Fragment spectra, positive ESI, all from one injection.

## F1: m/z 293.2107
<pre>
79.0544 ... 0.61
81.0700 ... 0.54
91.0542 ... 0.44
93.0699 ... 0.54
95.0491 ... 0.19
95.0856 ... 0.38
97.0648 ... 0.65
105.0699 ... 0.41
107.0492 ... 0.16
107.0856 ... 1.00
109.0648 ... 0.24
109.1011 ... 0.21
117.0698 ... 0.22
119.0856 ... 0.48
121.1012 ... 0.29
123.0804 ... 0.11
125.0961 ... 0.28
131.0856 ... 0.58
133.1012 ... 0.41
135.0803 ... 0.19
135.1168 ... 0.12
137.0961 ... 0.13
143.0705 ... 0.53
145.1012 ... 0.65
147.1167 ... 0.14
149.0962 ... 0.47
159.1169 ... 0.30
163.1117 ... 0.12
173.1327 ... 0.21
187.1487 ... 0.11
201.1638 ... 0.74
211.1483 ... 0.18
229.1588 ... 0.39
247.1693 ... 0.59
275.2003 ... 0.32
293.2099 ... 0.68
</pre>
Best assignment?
Composition C18H29O3+; not identified further. Retention 11.4 min.
Peaks:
- 79.0544 = C6H7+
- 81.0700 = C6H9+
- 91.0542 = C7H7+
- 93.0699 = C7H9+
- 95.0491 = C6H7O+ loss of C12H22O2
- 95.0856 = C7H11+ loss of C11H18O3
- 97.0648 = C6H9O+ loss of C12H20O2
- 105.0699 = C8H9+ loss of C10H20O3
- 107.0492 = C7H7O+ loss of C11H22O2
- 107.0856 = C8H11+ loss of C10H18O3
- 109.0648 = C7H9O+ loss of C11H20O2
- 109.1011 = C8H13+ loss of C10H16O3
- 117.0698 = C9H9+ loss of C9H20O3
- 119.0856 = C9H11+ loss of C9H18O3
- 121.1012 = C9H13+ loss of C9H16O3
- 123.0804 = C8H11O+ loss of C10H18O2
- 125.0961 = C8H13O+ loss of C10H16O2
- 131.0856 = C10H11+ loss of C8H18O3
- 133.1012 = C10H13+ loss of C8H16O3
- 135.0803 = C9H11O+ loss of C9H18O2
- 135.1168 = C10H15+ loss of C8H14O3
- 137.0961 = C9H13O+ loss of C9H16O2
- 143.0705 = C7H11O3+ loss of C11H18
- 145.1012 = C11H13+ loss of C7H16O3
- 147.1167 = C11H15+ loss of C7H14O3
- 149.0962 = C10H13O+ loss of C8H16O2
- 159.1169 = C12H15+ loss of C6H14O3
- 163.1117 = C11H15O+ loss of C7H14O2
- 173.1327 = C13H17+ loss of C5H12O3
- 187.1487 = C14H19+ loss of C4H10O3
- 201.1638 = C15H21+ loss of C3H8O3
- 211.1483 = C16H19+ loss of C2H10O3
- 229.1588 = C16H21O+ loss of C2H8O2
- 247.1693 = C16H23O2+ loss of C2H6O
- 275.2003 = C18H27O2+ loss of H2O
- 293.2099 = precursor

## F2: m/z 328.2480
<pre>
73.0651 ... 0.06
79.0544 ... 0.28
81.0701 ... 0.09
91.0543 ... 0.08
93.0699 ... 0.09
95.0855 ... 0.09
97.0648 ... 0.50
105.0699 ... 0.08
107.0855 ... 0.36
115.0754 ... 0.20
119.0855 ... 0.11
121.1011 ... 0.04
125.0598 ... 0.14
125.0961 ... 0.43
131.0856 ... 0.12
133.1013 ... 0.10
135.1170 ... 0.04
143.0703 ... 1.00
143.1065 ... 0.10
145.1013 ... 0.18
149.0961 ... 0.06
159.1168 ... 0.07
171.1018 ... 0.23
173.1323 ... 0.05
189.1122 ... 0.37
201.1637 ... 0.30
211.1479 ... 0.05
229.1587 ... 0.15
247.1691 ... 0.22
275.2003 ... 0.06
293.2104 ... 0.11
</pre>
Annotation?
Composition C18H34NO4+; not identified further. Retention 11.4 min.
Peaks:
- 73.0651 = C4H9O+
- 79.0544 = C6H7+
- 81.0701 = C6H9+
- 91.0543 = C7H7+
- 93.0699 = C7H9+
- 95.0855 = C7H11+
- 97.0648 = C6H9O+
- 105.0699 = C8H9+
- 107.0855 = C8H11+
- 115.0754 = C6H11O2+
- 119.0855 = C9H11+
- 121.1011 = C9H13+
- 125.0598 = C7H9O2+
- 125.0961 = C8H13O+
- 131.0856 = C10H11+ loss of C8H23NO4
- 133.1013 = C10H13+ loss of C8H21NO4
- 135.1170 = C10H15+ loss of C8H19NO4
- 143.0703 = C7H11O3+ loss of C11H23NO
- 143.1065 = C8H15O2+ loss of C10H19NO2
- 145.1013 = C11H13+ loss of C7H21NO4
- 149.0961 = C10H13O+ loss of C8H21NO3
- 159.1168 = C12H15+ loss of C6H19NO4
- 171.1018 = C9H15O3+ loss of C9H19NO
- 173.1323 = C13H17+ loss of C5H17NO4
- 189.1122 = C9H17O4+ loss of C9H17N
- 201.1637 = C15H21+ loss of C3H13NO4
- 211.1479 = C16H19+ loss of C2H15NO4
- 229.1587 = C16H21O+ loss of C2H13NO3
- 247.1691 = C16H23O2+ loss of C2H11NO2
- 275.2003 = C18H27O2+ loss of 2 H2O + NH3
- 293.2104 = C18H29O3+ loss of H2O + NH3

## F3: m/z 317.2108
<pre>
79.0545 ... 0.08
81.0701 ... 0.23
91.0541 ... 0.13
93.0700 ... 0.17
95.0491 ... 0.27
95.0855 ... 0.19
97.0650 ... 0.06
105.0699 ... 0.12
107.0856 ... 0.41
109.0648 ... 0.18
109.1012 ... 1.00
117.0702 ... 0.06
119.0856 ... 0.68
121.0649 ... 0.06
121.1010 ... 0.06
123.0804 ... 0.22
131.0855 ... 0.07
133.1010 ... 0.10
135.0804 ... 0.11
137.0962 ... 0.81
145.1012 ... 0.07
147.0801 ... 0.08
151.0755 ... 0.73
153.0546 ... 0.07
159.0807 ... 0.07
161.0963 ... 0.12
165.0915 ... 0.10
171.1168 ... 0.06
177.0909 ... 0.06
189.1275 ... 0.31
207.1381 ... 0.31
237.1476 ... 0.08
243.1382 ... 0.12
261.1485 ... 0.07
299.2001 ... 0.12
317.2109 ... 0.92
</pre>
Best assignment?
C20H29O3+; most likely C20H28O3 as [M+H]+. No structure assigned. Retention 11.4 min.
Peaks:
- 79.0545 = C6H7+
- 81.0701 = C6H9+
- 91.0541 = C7H7+
- 93.0700 = C7H9+
- 95.0491 = C6H7O+
- 95.0855 = C7H11+
- 97.0650 = C6H9O+
- 105.0699 = C8H9+
- 107.0856 = C8H11+
- 109.0648 = C7H9O+
- 109.1012 = C8H13+
- 117.0702 = C9H9+
- 119.0856 = C9H11+ loss of C11H18O3
- 121.0649 = C8H9O+ loss of C12H20O2
- 121.1010 = C9H13+ loss of C11H16O3
- 123.0804 = C8H11O+ loss of C12H18O2
- 131.0855 = C10H11+ loss of C10H18O3
- 133.1010 = C10H13+ loss of C10H16O3
- 135.0804 = C9H11O+ loss of C11H18O2
- 137.0962 = C9H13O+ loss of C11H16O2
- 145.1012 = C11H13+ loss of C9H16O3
- 147.0801 = C10H11O+ loss of C10H18O2
- 151.0755 = C9H11O2+ loss of C11H18O
- 153.0546 = C8H9O3+ loss of C12H20
- 159.0807 = C11H11O+ loss of C9H18O2
- 161.0963 = C11H13O+ loss of C9H16O2
- 165.0915 = C10H13O2+ loss of C10H16O
- 171.1168 = C13H15+ loss of C7H14O3
- 177.0909 = C11H13O2+ loss of C9H16O
- 189.1275 = C13H17O+ loss of C7H12O2
- 207.1381 = C13H19O2+ loss of C7H10O
- 237.1476 = C14H21O3+ loss of C6H8
- 243.1382 = C16H19O2+ loss of C4H10O
- 261.1485 = C16H21O3+ loss of C4H8
- 299.2001 = C20H27O2+ loss of H2O
- 317.2109 = precursor
Ranked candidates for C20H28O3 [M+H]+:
- hydroxyretinoate, CC(C=CC1=C(C)C(O)CCC1(C)C)=CC=CC(C)=CC(=O)O, p=18%
- CC(C=CC1=C(C)C(=O)C(O)CC1(C)C)=CC=CC(C)=CCO, p=7%
- CC(C=CC=C(C)C=CC(=O)C1(C)CC(O)CC1(C)C)=CC=O, p=5%
- CC(C=CC=C(C)C=CC12OC1(C)CC(O)CC2(C)C)=CC=O (in silico), p=3%
- other, p=67%

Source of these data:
Species: Solanum lycopersicum
Acquired on: Q Exactive
Study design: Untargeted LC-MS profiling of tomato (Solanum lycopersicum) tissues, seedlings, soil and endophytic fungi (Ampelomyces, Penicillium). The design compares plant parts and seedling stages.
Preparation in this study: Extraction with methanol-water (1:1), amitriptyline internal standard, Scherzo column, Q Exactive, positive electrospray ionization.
Sample: method: Scherzo column, positive ESI, Q Exactive; extract: methanol-water (1:1); material: Leaves
Data set: Tomato Endophyte Positive Mode
Tags: Tomato, Endophyte
